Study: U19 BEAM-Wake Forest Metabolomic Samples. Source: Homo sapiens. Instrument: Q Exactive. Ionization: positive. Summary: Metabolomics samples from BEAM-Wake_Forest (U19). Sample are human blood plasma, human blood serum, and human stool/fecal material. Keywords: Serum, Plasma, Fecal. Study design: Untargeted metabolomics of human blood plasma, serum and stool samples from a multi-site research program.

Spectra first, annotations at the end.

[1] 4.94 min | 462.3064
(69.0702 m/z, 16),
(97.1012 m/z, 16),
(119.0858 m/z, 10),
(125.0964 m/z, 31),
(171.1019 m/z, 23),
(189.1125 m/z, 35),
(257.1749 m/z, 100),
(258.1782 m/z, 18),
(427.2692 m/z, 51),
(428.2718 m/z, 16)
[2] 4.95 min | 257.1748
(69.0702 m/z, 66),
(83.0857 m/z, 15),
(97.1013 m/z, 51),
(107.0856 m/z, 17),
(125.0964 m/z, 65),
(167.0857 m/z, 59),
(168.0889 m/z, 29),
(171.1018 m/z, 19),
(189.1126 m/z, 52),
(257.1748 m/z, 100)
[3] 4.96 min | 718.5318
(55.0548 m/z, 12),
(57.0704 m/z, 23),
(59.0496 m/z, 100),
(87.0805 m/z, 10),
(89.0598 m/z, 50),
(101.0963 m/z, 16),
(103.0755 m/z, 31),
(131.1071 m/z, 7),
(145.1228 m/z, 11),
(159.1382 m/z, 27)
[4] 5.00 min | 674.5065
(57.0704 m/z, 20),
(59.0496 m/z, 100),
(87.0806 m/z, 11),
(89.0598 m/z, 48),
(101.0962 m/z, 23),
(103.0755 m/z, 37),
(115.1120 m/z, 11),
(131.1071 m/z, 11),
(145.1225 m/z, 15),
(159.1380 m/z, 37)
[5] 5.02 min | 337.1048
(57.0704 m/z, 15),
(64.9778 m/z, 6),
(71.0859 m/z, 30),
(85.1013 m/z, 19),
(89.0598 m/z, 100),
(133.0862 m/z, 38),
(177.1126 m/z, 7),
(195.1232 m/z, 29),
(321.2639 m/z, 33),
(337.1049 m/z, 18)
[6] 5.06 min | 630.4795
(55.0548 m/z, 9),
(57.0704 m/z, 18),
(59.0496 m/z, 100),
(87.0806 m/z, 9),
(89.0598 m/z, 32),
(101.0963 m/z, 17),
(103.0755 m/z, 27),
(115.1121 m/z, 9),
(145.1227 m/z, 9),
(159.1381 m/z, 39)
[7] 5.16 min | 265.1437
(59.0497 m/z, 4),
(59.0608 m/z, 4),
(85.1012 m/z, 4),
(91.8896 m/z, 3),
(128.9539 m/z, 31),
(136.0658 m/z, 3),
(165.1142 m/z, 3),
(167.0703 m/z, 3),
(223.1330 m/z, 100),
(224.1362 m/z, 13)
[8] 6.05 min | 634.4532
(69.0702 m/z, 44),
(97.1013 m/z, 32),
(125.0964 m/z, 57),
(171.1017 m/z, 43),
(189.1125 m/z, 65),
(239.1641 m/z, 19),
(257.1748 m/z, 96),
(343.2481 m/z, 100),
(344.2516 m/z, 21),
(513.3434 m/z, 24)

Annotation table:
1 (462.3064): Fragments: 427.2692 C23H39O7+, 257.1749 C14H25O4+, 189.1125 C9H17O4+, 171.1019 C9H15O3+, 125.0964 C8H13O+, 69.0702 C5H9+. C23H44NO8+; most likely C23H40O8 as [M+NH4]+. No structure assigned.
Structure candidates for C23H40O8 [M+NH4]+, most likely first: CC(C)(COC(=O)CCCCCCCC(=O)O)COC(=O)CCCCCCCC(=O)O (in silico) (0.13) | O=C(O)CCCCCCCC(=O)OCCCCCOC(=O)CCCCCCCC(=O)O (in silico) (0.03) | other (0.84)
2 (257.1748): Fragments: 189.1126 C9H17O4+, 171.1018 C9H15O3+, 125.0964 C8H13O+, 107.0856 C8H11+, 97.1013 C7H13+, 69.0702 C5H9+. Composition C14H25O4+; not identified further. May be an in-source fragment.
3 (718.5318): C35H76NO13+; most likely C35H72O13 as [M+NH4]+. No structure assigned. Class: Organooxygen compounds.
4 (674.5065): C33H72NO12+; most likely C33H68O12 as [M+NH4]+. No structure assigned. Class: Organooxygen compounds.
5 (337.1048): Composition C18H18NaO5+; not identified further. Another ion of the same compound would help confirm this.
6 (630.4795): Main product ions: 159.1381 C9H19O2+, 103.0755 C5H11O2+, 89.0598 C4H9O2+, 59.0496 C3H7O+. C31H68NO11+; most likely C31H64O11 as [M+NH4]+. No structure assigned. Class: Organooxygen compounds.
7 (265.1437): Composition C15H21O4+; not identified further.
8 (634.4532): Fragments: 343.2481 C19H35O5+, 257.1748 C14H25O4+. C33H64NO10+; most likely C33H60O10 as [M+NH4]+. No structure assigned.
